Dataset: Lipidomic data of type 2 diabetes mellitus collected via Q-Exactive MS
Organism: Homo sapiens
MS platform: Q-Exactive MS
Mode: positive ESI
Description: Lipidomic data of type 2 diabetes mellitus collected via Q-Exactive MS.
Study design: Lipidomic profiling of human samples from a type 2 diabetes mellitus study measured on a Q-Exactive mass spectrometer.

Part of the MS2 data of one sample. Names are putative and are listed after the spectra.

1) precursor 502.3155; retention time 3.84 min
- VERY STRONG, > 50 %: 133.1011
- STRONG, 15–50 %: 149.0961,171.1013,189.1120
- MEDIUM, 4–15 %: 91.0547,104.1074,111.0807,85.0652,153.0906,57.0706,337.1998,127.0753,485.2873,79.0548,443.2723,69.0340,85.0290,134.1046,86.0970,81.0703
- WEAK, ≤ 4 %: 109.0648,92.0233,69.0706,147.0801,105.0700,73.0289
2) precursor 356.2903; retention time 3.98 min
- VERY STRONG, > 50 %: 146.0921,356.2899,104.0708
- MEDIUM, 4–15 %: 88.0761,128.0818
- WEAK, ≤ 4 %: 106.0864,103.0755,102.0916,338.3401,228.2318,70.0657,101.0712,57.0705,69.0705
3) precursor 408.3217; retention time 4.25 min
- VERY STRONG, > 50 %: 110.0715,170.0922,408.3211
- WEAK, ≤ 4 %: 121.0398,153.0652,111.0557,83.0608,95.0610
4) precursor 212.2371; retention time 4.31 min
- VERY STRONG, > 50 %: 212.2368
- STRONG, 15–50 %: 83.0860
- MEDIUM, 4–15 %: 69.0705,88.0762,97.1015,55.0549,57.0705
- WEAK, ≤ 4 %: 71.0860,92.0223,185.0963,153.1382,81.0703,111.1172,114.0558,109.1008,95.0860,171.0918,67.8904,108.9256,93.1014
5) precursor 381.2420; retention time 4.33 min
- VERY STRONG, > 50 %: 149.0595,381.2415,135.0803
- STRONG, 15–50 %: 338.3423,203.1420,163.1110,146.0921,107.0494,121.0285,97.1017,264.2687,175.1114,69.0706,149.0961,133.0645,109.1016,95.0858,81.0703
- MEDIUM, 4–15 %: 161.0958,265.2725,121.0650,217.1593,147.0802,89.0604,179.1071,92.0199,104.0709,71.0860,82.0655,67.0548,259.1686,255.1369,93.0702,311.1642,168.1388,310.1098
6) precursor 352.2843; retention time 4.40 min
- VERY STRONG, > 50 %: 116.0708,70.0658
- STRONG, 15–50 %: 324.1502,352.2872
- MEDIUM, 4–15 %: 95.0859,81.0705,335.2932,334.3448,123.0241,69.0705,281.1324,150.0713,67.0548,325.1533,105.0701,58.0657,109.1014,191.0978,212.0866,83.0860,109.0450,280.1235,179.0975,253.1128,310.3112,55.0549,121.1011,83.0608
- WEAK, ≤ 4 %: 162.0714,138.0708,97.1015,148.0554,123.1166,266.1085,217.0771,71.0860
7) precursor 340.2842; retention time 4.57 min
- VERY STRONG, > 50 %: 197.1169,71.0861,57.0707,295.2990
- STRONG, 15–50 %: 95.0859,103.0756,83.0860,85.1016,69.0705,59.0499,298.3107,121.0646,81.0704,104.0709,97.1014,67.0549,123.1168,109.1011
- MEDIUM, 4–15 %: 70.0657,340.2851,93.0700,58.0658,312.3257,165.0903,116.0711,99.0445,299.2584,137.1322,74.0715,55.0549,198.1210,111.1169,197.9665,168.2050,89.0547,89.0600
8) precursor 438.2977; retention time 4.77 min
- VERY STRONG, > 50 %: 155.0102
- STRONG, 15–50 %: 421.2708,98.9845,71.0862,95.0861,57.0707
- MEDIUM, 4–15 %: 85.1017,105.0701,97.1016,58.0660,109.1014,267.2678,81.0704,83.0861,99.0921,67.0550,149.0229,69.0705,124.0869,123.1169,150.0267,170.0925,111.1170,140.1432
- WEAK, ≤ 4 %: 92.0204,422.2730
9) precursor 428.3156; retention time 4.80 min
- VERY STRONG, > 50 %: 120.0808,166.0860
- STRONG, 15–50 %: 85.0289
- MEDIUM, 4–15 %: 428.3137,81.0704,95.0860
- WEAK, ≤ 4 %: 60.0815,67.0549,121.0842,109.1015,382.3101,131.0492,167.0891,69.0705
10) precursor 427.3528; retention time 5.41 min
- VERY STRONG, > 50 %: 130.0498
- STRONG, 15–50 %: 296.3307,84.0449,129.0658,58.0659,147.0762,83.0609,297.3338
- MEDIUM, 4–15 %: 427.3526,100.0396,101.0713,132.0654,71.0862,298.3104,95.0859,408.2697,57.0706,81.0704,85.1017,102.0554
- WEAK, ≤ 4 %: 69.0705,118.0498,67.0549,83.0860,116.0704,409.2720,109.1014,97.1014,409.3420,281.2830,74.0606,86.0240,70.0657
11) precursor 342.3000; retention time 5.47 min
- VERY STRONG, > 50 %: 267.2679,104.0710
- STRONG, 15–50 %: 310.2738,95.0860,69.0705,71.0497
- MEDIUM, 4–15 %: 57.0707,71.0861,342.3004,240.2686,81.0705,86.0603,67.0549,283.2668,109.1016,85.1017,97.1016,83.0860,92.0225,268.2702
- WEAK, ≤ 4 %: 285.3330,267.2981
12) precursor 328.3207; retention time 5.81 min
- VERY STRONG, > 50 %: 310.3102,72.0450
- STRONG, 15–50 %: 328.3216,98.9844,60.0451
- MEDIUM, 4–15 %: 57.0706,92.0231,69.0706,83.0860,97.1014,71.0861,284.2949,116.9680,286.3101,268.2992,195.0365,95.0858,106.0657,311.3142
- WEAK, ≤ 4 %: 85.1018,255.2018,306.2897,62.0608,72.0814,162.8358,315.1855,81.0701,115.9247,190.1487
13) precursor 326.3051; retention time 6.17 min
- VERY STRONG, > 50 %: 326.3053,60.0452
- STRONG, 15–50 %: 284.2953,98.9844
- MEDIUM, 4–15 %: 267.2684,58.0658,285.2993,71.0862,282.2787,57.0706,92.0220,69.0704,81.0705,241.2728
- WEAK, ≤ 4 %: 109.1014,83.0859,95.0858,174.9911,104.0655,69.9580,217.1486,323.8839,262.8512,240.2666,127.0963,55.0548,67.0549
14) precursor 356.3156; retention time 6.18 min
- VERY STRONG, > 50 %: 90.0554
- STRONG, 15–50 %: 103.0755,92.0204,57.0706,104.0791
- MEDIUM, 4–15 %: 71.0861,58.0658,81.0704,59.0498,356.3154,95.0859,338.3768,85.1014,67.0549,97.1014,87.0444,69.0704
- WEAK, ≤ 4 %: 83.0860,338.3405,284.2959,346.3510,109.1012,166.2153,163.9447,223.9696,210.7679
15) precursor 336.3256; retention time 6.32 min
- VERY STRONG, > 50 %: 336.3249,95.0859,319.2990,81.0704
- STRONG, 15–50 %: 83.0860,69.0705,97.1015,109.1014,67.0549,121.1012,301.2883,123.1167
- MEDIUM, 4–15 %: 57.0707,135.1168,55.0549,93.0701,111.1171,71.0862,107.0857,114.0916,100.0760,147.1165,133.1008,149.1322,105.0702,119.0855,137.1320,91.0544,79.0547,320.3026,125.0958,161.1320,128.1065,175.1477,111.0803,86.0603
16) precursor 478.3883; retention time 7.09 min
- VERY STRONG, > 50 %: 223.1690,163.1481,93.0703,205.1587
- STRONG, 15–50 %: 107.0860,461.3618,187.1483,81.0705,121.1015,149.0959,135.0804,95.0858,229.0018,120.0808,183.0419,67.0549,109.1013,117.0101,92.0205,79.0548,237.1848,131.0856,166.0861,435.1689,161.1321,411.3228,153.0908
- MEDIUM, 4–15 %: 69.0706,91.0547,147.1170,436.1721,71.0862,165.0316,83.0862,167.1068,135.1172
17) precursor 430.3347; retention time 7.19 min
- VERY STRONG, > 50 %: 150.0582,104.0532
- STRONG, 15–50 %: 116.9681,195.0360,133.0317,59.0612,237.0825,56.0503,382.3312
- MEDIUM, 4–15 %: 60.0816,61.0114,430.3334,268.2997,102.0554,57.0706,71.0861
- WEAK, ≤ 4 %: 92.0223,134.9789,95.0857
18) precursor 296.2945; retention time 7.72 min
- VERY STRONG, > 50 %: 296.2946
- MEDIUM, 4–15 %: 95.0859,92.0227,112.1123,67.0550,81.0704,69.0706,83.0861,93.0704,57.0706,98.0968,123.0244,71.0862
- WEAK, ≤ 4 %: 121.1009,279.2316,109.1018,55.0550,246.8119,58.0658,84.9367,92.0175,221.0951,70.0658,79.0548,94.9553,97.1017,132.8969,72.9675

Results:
1 (502.3155): Composition C29H44NO6+; not identified further. Class: Benzene and substituted derivatives.
Annotated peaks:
57.0706 C4H9+
69.0340 C4H5O+
79.0548 C6H7+
81.0703 C6H9+
85.0290 C4H5O2+
85.0652 C5H9O+
91.0547 C7H7+
111.0807 C7H11O+
127.0753 C7H11O2+
133.1011 C10H13+
149.0961 C10H13O+
153.0906 C9H13O2+
171.1013 C9H15O3+
189.1120 C9H17O4+
2 (356.2903): Ion C19H38N3O3+, likely [M+H]+ of C19H37N3O3; structure open.
Annotated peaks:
88.0761 C4H10NO+
104.0708 C4H10NO2+
128.0818 C5H10N3O+
146.0921 C5H12N3O2+
356.2899 C19H38N3O3+ (precursor)
Candidates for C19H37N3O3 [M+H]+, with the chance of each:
CCCCCCCCCCCCCC(=O)NC(=N)N(C)CC(=O)OC (in silico) (0.15)
not listed (0.85)
3 (408.3217): Ion C23H42N3O3+, likely [M+H]+ of C23H41N3O3; structure open.
Annotated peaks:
110.0715 C5H8N3+
170.0922 C7H12N3O2+
408.3211 C23H42N3O3+ (precursor)
Candidates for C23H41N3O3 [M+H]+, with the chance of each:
CCCCCCCCCCCCCCCC(=O)NC(Cc1cnc[nH]1)C(=O)OC (0.44)
2-(heptadecanoylamino)-3-(1H-imidazol-5-yl)propanoic acid, CCCCCCCCCCCCCCCCC(=O)NC(Cc1cnc[nH]1)C(=O)O (in silico) (0.05)
not listed (0.51)
4 (212.2371): Composition C14H30N+; not identified further.
Annotated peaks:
55.0549 C4H7+
57.0705 C4H9+
69.0705 C5H9+
71.0860 C5H11+
81.0703 C6H9+
83.0860 C6H11+
95.0860 C7H11+
97.1015 C7H13+
109.1008 C8H13+
111.1172 C8H15+
212.2368 C14H30N+ (precursor)
5 (381.2420): Composition C25H33O3+; not identified further.
Annotated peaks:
67.0548 C5H7+
69.0706 C5H9+
71.0860 C5H11+
81.0703 C6H9+
93.0702 C7H9+
95.0858 C7H11+
97.1017 C7H13+
107.0494 C7H7O+
109.1016 C8H13+
121.0285 C7H5O2+
121.0650 C8H9O+
133.0645 C9H9O+
135.0803 C9H11O+
147.0802 C10H11O+
149.0595 C9H9O2+
149.0961 C10H13O+
161.0958 C11H13O+
175.1114 C12H15O+
179.1071 C11H15O2+
217.1593 C15H21O+
311.1642 C20H23O3+
381.2415 C25H33O3+ (precursor)
6 (352.2843): Composition C21H38NO3+; not identified further. Class: Carboxylic acids and derivatives.
Annotated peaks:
55.0549 C4H7+
58.0657 C3H8N+
67.0548 C5H7+
69.0705 C5H9+
70.0658 C4H8N+
81.0705 C6H9+
83.0860 C6H11+
95.0859 C7H11+
105.0701 C8H9+
109.1014 C8H13+
116.0708 C5H10NO2+
121.1011 C9H13+
352.2872 C21H38NO3+ (precursor)
7 (340.2842): Composition C20H38NO3+; not identified further.
Annotated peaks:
55.0549 C4H7+
57.0707 C4H9+
59.0499 C3H7O+
67.0549 C5H7+
69.0705 C5H9+
71.0861 C5H11+
81.0704 C6H9+
83.0860 C6H11+
85.1016 C6H13+
93.0700 C7H9+
95.0859 C7H11+
97.1014 C7H13+
99.0445 C5H7O2+
103.0756 C5H11O2+
109.1011 C8H13+
111.1169 C8H15+
121.0646 C8H9O+
123.1168 C9H15+
137.1322 C10H17+
197.1169 C11H17O3+
299.2584 C18H35O3+
340.2851 C20H38NO3+ (precursor)
8 (438.2977): Composition C21H45NO6P+; not identified further.
Annotated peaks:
57.0707 C4H9+
67.0550 C5H7+
69.0705 C5H9+
71.0862 C5H11+
81.0704 C6H9+
83.0861 C6H11+
85.1017 C6H13+
95.0861 C7H11+
97.1016 C7H13+
98.9845 H4O4P+
105.0701 C8H9+
109.1014 C8H13+
111.1170 C8H15+
123.1169 C9H15+
149.0229 C8H5O3+
155.0102 C3H8O5P+
Candidates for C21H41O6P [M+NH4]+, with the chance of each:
CPA(18:0/0:0), CCCCCCCCCCCCCCCCCC(=O)OCC1COP(=O)(O)O1 (0.45)
CCCCCCCC=CCCCCCCCCC1OCC(COP(=O)(O)O)O1 (0.03)
not listed (0.52)
9 (428.3156): C27H41NO3, seen as [M+H]+: FA 18:2 amide of phenylalanine. The chain is known only by its carbons and double bonds.
Annotated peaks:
67.0549 C5H7+
69.0705 C5H9+
81.0704 C6H9+
85.0289 C4H5O2+
95.0860 C7H11+
109.1015 C8H13+
120.0808 C8H10N+
131.0492 C9H7O+
166.0860 C9H12NO2+
382.3101 C26H40NO+
428.3137 C27H42NO3+ (precursor)
10 (427.3528): Ion C24H47N2O4+, likely [M+H]+ of C24H46N2O4; structure open.
Annotated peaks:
57.0706 C4H9+
58.0659 C3H8N+
71.0862 C5H11+
81.0704 C6H9+
83.0609 C4H7N2+
84.0449 C4H6NO+
85.1017 C6H13+
95.0859 C7H11+
100.0396 C4H6NO2+
101.0713 C4H9N2O+
102.0554 C4H8NO2+
129.0658 C5H9N2O2+
130.0498 C5H8NO3+
132.0654 C5H10NO3+
147.0762 C5H11N2O3+
298.3104 C19H40NO+
427.3526 C24H47N2O4+ (precursor)
11 (342.3000): Composition C20H40NO3+; not identified further.
Annotated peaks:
57.0707 C4H9+
67.0549 C5H7+
69.0705 C5H9+
71.0497 C4H7O+
71.0861 C5H11+
81.0705 C6H9+
83.0860 C6H11+
85.1017 C6H13+
86.0603 C4H8NO+
95.0860 C7H11+
97.1016 C7H13+
104.0710 C4H10NO2+
109.1016 C8H13+
240.2686 C16H34N+
267.2679 C18H35O+
310.2738 C19H36NO2+
342.3004 C20H40NO3+ (precursor)
12 (328.3207): Ion C20H42NO2+, likely [M+H]+ of C20H41NO2; structure open.
Annotated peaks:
57.0706 C4H9+
60.0451 C2H6NO+
69.0706 C5H9+
71.0861 C5H11+
72.0450 C3H6NO+
83.0860 C6H11+
95.0858 C7H11+
97.1014 C7H13+
284.2949 C18H38NO+
310.3102 C20H40NO+
328.3216 C20H42NO2+ (precursor)
13 (326.3051): Composition C20H40NO2+; not identified further.
Annotated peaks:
57.0706 C4H9+
58.0658 C3H8N+
60.0452 C2H6NO+
69.0704 C5H9+
71.0862 C5H11+
81.0705 C6H9+
83.0859 C6H11+
95.0858 C7H11+
109.1014 C8H13+
267.2684 C18H35O+
284.2953 C18H38NO+
326.3053 C20H40NO2+ (precursor)
14 (356.3156): Ion C21H42NO3+, likely [M+H]+ of C21H41NO3; structure open.
Annotated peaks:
57.0706 C4H9+
58.0658 C3H8N+
59.0498 C3H7O+
67.0549 C5H7+
69.0704 C5H9+
71.0861 C5H11+
81.0704 C6H9+
85.1014 C6H13+
87.0444 C4H7O2+
90.0554 C3H8NO2+
95.0859 C7H11+
97.1014 C7H13+
103.0755 C5H11O2+
356.3154 C21H42NO3+ (precursor)
15 (336.3256): Ion C22H42NO+, likely [M+H]+ of C22H41NO; structure open.
Annotated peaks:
55.0549 C4H7+
57.0707 C4H9+
67.0549 C5H7+
69.0705 C5H9+
71.0862 C5H11+
79.0547 C6H7+
81.0704 C6H9+
83.0860 C6H11+
86.0603 C4H8NO+
91.0544 C7H7+
93.0701 C7H9+
95.0859 C7H11+
97.1015 C7H13+
100.0760 C5H10NO+
105.0702 C8H9+
107.0857 C8H11+
109.1014 C8H13+
111.0803 C7H11O+
111.1171 C8H15+
114.0916 C6H12NO+
119.0855 C9H11+
121.1012 C9H13+
123.1167 C9H15+
125.0958 C8H13O+
128.1065 C7H14NO+
133.1008 C10H13+
135.1168 C10H15+
137.1320 C10H17+
147.1165 C11H15+
149.1322 C11H17+
161.1320 C12H17+
175.1477 C13H19+
336.3249 C22H42NO+ (precursor)
16 (478.3883): Best ion formula, uncertain: C29H52NO4+.
Annotated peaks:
67.0549 C5H7+
69.0706 C5H9+
71.0862 C5H11+
79.0548 C6H7+
81.0705 C6H9+
83.0862 C6H11+
91.0547 C7H7+
93.0703 C7H9+
95.0858 C7H11+
107.0860 C8H11+
109.1013 C8H13+
121.1015 C9H13+
131.0856 C10H11+
135.0804 C9H11O+
135.1172 C10H15+
147.1170 C11H15+
149.0959 C10H13O+
153.0908 C9H13O2+
161.1321 C12H17+
163.1481 C12H19+
166.0861 C9H12NO2+
167.1068 C10H15O2+
187.1483 C14H19+
205.1587 C14H21O+
223.1690 C14H23O2+
237.1848 C15H25O2+
17 (430.3347): Ion C24H48NO3S+, likely [M+H]+ of C24H47NO3S; structure open. Class: Carboxylic acids and derivatives.
Annotated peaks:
56.0503 C3H6N+
57.0706 C4H9+
60.0816 C3H10N+
61.0114 C2H5S+
71.0861 C5H11+
102.0554 C4H8NO2+
104.0532 C4H10NS+
133.0317 C5H9O2S+
150.0582 C5H12NO2S+
268.2997 C18H38N+
430.3334 C24H48NO3S+ (precursor)
Candidates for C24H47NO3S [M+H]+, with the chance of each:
Met-C19:0, CCCCCCCCCCCCCCCCCCC(=O)NC(CCSC)C(=O)O (in silico) (0.12)
not listed (0.88)
18 (296.2945): Composition C19H38NO+; not identified further.
Annotated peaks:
55.0550 C4H7+
57.0706 C4H9+
58.0658 C3H8N+
67.0550 C5H7+
69.0706 C5H9+
70.0658 C4H8N+
71.0862 C5H11+
79.0548 C6H7+
81.0704 C6H9+
83.0861 C6H11+
93.0704 C7H9+
95.0859 C7H11+
97.1017 C7H13+
98.0968 C6H12N+
109.1018 C8H13+
112.1123 C7H14N+
121.1009 C9H13+
296.2946 C19H38NO+ (precursor)
